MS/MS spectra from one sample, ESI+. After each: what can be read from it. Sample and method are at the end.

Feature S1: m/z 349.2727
349.2726; I=100 [C22H37O3+ (precursor)],
179.1428; I=63 [C12H19O+],
123.0805; I=42 [C8H11O+],
109.0649; I=16 [C7H9O+],
331.2621; I=13,
81.0703; I=12 [C6H9+],
95.0858; I=11 [C7H11+],
293.2104; I=10 [C18H29O3+ (loss of C4H8)],
69.0704; I=10 [C5H9+],
180.1462; I=8
Annotation?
Composition C22H37O3+; not identified further. (p = 1.00). Observed at 3.0 min.

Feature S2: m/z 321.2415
321.2416; I=100 [C20H33O3+ (precursor)],
151.1116; I=57 [C10H15O+],
95.0858; I=9 [C7H11+],
81.0703; I=9 [C6H9+],
135.0803; I=8 [C9H11O+],
109.0650; I=8 [C7H9O+],
69.0705; I=7 [C5H9+],
109.1013; I=7 [C8H13+],
67.0548; I=6 [C5H7+],
152.1152; I=6
What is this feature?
Composition C20H33O3+; not identified further. (p = 1.00). Observed at 3.0 min.

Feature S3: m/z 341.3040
341.3042; I=100 [C21H41O3+ (precursor)],
57.0706; I=38 [C4H9+],
71.0861; I=22 [C5H11+],
85.1016; I=12 [C6H13+],
95.0858; I=11 [C7H11+],
81.0703; I=8 [C6H9+],
57.0342; I=7 [C3H5O+],
67.0548; I=6 [C5H7+],
69.0705; I=6 [C5H9+],
83.0860; I=5 [C6H11+]
Which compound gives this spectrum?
Composition C21H41O3+; not identified further. Class: Glycerolipids. (p = 1.00). Observed at 3.0 min.

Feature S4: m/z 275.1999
191.1429; I=100 [C13H19O+ (loss of C5H8O)],
275.1999; I=62 [C18H27O2+ (precursor)],
135.0805; I=26 [C9H11O+],
111.0806; I=23 [C7H11O+],
93.0702; I=23 [C7H9+],
119.0856; I=20 [C9H11+],
105.0701; I=19 [C8H9+],
171.1167; I=18 [C13H15+],
91.0545; I=18 [C7H7+],
81.0704; I=17 [C6H9+]
Best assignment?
Composition C18H27O2+; not identified further. (p = 1.00). Observed at 3.1 min.
Structure candidates for C18H26O2 [M+H]+, most likely first: CC(=O)C=CC=C(C)C=CC12OC1(C)CCCC2(C)C (36%); CC(=O)CCC=C(C)C=CC1=C(C)C(=O)CCC1(C)C (17%); CC(=O)CCC=C(C)C=CC1C(C)=CC(=O)CC1(C)C (4%); CC(=O)C=CC1(C)C(C)CCC2(C)C(C)=CC(=O)CC21 (4%); other (39%)

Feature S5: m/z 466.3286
294.3149; I=100 [C20H40N+],
466.3289; I=75 [C23H49NO6P+ (precursor)],
312.3255; I=53 [C20H42NO+],
448.3178; I=35 [C23H47NO5P+ (loss of H2O)],
84.0812; I=29 [C5H10N+],
295.3181; I=22,
85.0289; I=15 [C4H5O2+],
98.9844; I=12 [H4O4P+],
155.0102; I=12 [C3H8O5P+],
57.0706; I=12 [C4H9+]
Identity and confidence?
C23H49NO6P+; most likely C23H48NO6P as [M+H]+. No structure assigned. Class: Glycerophospholipids. (p = 0.96). Observed at 3.1 min.

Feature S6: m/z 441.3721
95.0859; I=100 [C7H11+],
107.0858; I=52 [C8H11+],
109.1014; I=46 [C8H13+],
81.0704; I=43 [C6H9+],
121.1013; I=36 [C9H13+],
423.3613; I=35 [C30H47O+ (loss of H2O)],
133.1012; I=32 [C10H13+],
93.0703; I=32 [C7H9+],
135.1169; I=31 [C10H15+],
119.0856; I=31 [C9H11+]
Annotation?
Composition C30H49O2+; not identified further. Class: Prenol lipids. (p = 1.00). Observed at 3.1 min.
Structure candidates for C30H48O2 [M+H]+, most likely first: allobetulone, CC1(C)CCC23CCC4(C)C(CCC5C6(C)CCC(=O)C(C)(C)C6CCC54C)C2C1OC3 (8%); Betulinaldehyde, C=C(C)C1CCC2(C=O)CCC3(C)C(CCC4C5(C)CCC(O)C(C)(C)C5CCC43C)C12 (4%); CC1(C)CCC23CCC4(C)C(CCC5C6(C)C(=O)CCC(C)(C)C6CCC54C)C2C1OC3 (4%); C=C(C=O)C1CCC2(C)CCC3(C)C(CCC4C5(C)CCC(O)C(C)(C)C5CCC43C)C12 (3%); other (81%)

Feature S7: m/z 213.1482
111.0442; I=100 [C6H7O2+],
181.1222; I=68 [C11H17O2+ (loss of CH4O)],
145.1010; I=28 [C11H13+ (loss of CH8O3)],
95.0859; I=27 [C7H11+],
125.0598; I=26 [C7H9O2+ (loss of C5H12O)],
163.1116; I=24 [C11H15O+ (loss of CH6O2)],
135.1168; I=24 [C10H15+ (loss of C2H6O3)],
107.0857; I=23 [C8H11+],
159.1168; I=22 [C12H15+ (loss of 3 H2O)],
55.0550; I=22 [C4H7+]
Annotation?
Level 4: C12H21O3+. Observed at 3.1 min.

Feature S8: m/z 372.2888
311.2936; I=100,
370.3670; I=60,
62.0607; I=50 [C2H8NO+],
355.2621; I=37,
81.0703; I=34 [C6H9+],
93.0702; I=34 [C7H9+],
95.0858; I=33 [C7H11+],
312.2972; I=31,
67.0548; I=30 [C5H7+],
57.0706; I=29 [C4H9+]
What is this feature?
N-acylethanolamine; NAE 22:6; C24H37NO2; [M+H]+. Observed at 3.1 min.

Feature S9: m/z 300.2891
62.0607; I=100 [C2H8NO+],
300.2891; I=26 [C18H38NO2+ (precursor)],
57.0706; I=16 [C4H9+],
109.1014; I=15 [C8H13+],
191.1429; I=13,
81.0703; I=11 [C6H9+],
71.0861; I=10 [C5H11+],
67.0548; I=10 [C5H7+],
95.0858; I=10 [C7H11+],
119.0857; I=10 [C9H11+]
Best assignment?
Fragments are those of a N-acylethanolamine. Mass fits NAE 16:0, C18H37NO2, as [M+H]+. Observed at 3.1 min.

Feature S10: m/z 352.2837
90.0553; I=100 [C3H8NO2+],
81.0704; I=26 [C6H9+],
95.0859; I=25 [C7H11+],
67.0548; I=24 [C5H7+],
85.0288; I=14,
352.2834; I=10,
109.1013; I=10 [C8H13+],
123.0806; I=9,
69.0704; I=8 [C5H9+],
93.0702; I=8 [C7H9+]
Annotation?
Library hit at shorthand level: FA 18:2 amide of alanine | C21H37NO3 | [M+H]+. Observed at 3.1 min.

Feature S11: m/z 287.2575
69.0704; I=100 [C5H9+],
81.0703; I=73 [C6H9+],
83.0859; I=63 [C6H11+],
95.0858; I=62 [C7H11+],
57.0706; I=61 [C4H9+],
55.0549; I=59 [C4H7+],
93.0702; I=59 [C7H9+],
219.2104; I=55 [C16H27+ (loss of CH8O3)],
121.1012; I=53 [C9H13+],
237.2207; I=46 [C16H29O+ (loss of CH6O2)]
What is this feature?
C17H35O3+; most likely C17H34O3 as [M+H]+. No structure assigned. Class: Fatty Acyls. (p = 0.96). Observed at 3.2 min.
Structure candidates for C17H34O3 [M+H]+, most likely first: methyl 10-hydroxyhexadecanoate, CCCCCCC(O)CCCCCCCCC(=O)OC (5%); methyl 9-hydroxyhexadecanoate, CCCCCCCC(O)CCCCCCCC(=O)OC (5%); Methyl 16-hydroxyhexadecanoate, COC(=O)CCCCCCCCCCCCCCCO (4%); methyl 8-hydroxyhexadecanoate, CCCCCCCCC(O)CCCCCCC(=O)OC (3%); methyl 7-hydroxyhexadecanoate, CCCCCCCCCC(O)CCCCCC(=O)OC (3%); other (80%)

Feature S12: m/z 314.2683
76.0398; I=100 [C2H6NO2+],
57.0706; I=73 [C4H9+],
71.0861; I=42 [C5H11+],
95.0858; I=31 [C7H11+],
81.0703; I=24 [C6H9+],
85.1015; I=23 [C6H13+],
91.0545; I=18,
67.0548; I=18 [C5H7+],
83.0860; I=15 [C6H11+],
109.1013; I=14 [C8H13+]
What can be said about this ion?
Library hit: N-palmitoylglycine; C18H35NO3; [M+H]+; CCCCCCCCCCCCCCCC(=O)NCC(=O)O. Chain, branch and double-bond positions are not determined. Belongs to Organic acids and derivatives / Carboxylic acids and derivatives. Observed at 3.2 min.

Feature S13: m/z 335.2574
335.2573; I=100 [C21H35O3+ (precursor)],
151.1116; I=55 [C10H15O+],
95.0859; I=15 [C7H11+],
81.0704; I=14 [C6H9+],
109.0649; I=11 [C7H9O+],
67.0548; I=10 [C5H7+],
69.0704; I=9 [C5H9+],
109.1014; I=8 [C8H13+],
55.0549; I=8 [C4H7+],
135.0804; I=7 [C9H11O+]
What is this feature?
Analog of FA 18:4; mass difference +58.0419, +C3H6O. Likely C21H34O3, observed as [M+H]+. The scaffold is a hypothesis. Observed at 3.2 min.

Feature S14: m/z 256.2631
256.2629; I=100 [C16H34NO+ (precursor)],
104.1072; I=15 [C5H14NO+],
88.0761; I=15 [C4H10NO+],
57.0706; I=12 [C4H9+],
102.0916; I=8 [C5H12NO+],
74.0606; I=4 [C3H8NO+],
69.0704; I=4 [C5H9+],
71.0861; I=4 [C5H11+],
124.9998; I=4,
116.1071; I=3 [C6H14NO+]
Identity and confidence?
Composition C16H34NO+; not identified further. (p = 1.00). Observed at 3.2 min.
Structure candidates, most likely first: Palmitamide, CCCCCCCCCCCCCCCC(N)=O as [M+H]+ (12%); hexadec-11-en-2-one, CCCCC=CCCCCCCCCC(C)=O as [M+NH4]+ (6%); other (82%)

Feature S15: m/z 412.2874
150.0582; I=100 [C5H12NO2S+],
104.0531; I=67 [C4H10NS+],
133.0317; I=40 [C5H9O2S+],
56.0502; I=40 [C3H6N+],
95.0858; I=23 [C7H11+],
81.0704; I=21 [C6H9+],
67.0548; I=19 [C5H7+],
61.0113; I=18 [C2H5S+],
364.2834; I=16,
109.1013; I=11 [C8H13+]
What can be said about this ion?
FA 18:2 amide of methionine, C23H41NO3S, [M+H]+ (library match). Class: N-acyl amide. Observed at 3.2 min.

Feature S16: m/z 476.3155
120.0808; I=100 [C8H10N+],
166.0862; I=40 [C9H12NO2+],
91.0545; I=13 [C7H7+],
67.0548; I=10,
105.0701; I=9 [C8H9+],
131.0856; I=9 [C10H11+],
93.0703; I=8 [C7H9+],
126.0220; I=8,
81.0703; I=8 [C6H9+],
476.3152; I=8 [C31H42NO3+ (precursor)]
Which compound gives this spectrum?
C31H41NO3, seen as [M+H]+: FA 22:6 amide of phenylalanine. Double-bond position and branching are not determined. Observed at 3.2 min.

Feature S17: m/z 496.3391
184.0732; I=100 [C5H15NO4P+],
104.1073; I=91 [C5H14NO+],
86.0968; I=45 [C5H12N+],
496.3393; I=34 [C24H51NO7P+ (precursor)],
124.9998; I=25 [C2H6O4P+],
60.0814; I=14 [C3H10N+],
57.0706; I=7 [C4H9+],
478.3280; I=7,
355.3206; I=6 [C22H43O3+],
98.9844; I=6 [H4O4P+]
Annotation?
Composition C24H51NO7P+; not identified further. Class: Glycerophospholipids. (p = 1.00). Observed at 3.2 min.

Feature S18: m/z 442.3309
86.0968; I=100 [C5H12N+],
132.1019; I=49 [C6H14NO2+],
442.3308; I=21 [C28H44NO3+ (precursor)],
91.0546; I=16 [C7H7+],
131.0856; I=13 [C10H11+],
81.0704; I=13 [C6H9+],
311.2359; I=12,
67.0548; I=12 [C5H7+],
93.0702; I=11 [C7H9+],
79.0547; I=11 [C6H7+]
Annotation?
C28H44NO3+; most likely C28H43NO3 as [M+H]+. No structure assigned. Class: Carboxylic acids and derivatives. (p = 0.94). Observed at 3.2 min.

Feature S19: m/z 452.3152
120.0809; I=100 [C8H10N+],
166.0862; I=45 [C9H12NO2+],
313.2731; I=28 [C19H37O3+],
287.2359; I=12,
105.0704; I=10 [C8H9+],
91.0545; I=10 [C7H7+],
81.0702; I=10 [C6H9+],
67.0548; I=10 [C5H7+],
93.0703; I=10 [C7H9+],
119.0855; I=9 [C9H11+]
Identity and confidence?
C29H42NO3+; most likely C29H41NO3 as [M+H]+. No structure assigned. (p = 0.97). Observed at 3.3 min.

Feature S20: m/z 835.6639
86.0969; I=100 [C5H12N+],
184.0733; I=99,
146.9817; I=35 [C2H5NaO4P+],
776.5900; I=26,
124.9999; I=25,
71.0735; I=17,
651.5378; I=16 [C39H74NO4P+•],
835.6663; I=14 [C47H93N2NaO6P+ (precursor)],
778.6044; I=11,
652.6155; I=11
Identity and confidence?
Composition C47H93N2NaO6P+; not identified further. Class: Sphingolipids. (p = 0.92). Observed at 3.3 min.

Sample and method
Species: Mus musculus
Acquired on: Q Exactive Plus
Study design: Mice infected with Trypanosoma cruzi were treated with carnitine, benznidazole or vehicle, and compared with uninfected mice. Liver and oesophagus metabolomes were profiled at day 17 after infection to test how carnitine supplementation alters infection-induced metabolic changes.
Sample metadata: treatment: infected, vehicle (water); time: 17 days after infection; strain: C3H/HeJ; method: C8 column, positive mode, Q Exactive Plus; health: acute Chagas disease; material: liver
Dataset: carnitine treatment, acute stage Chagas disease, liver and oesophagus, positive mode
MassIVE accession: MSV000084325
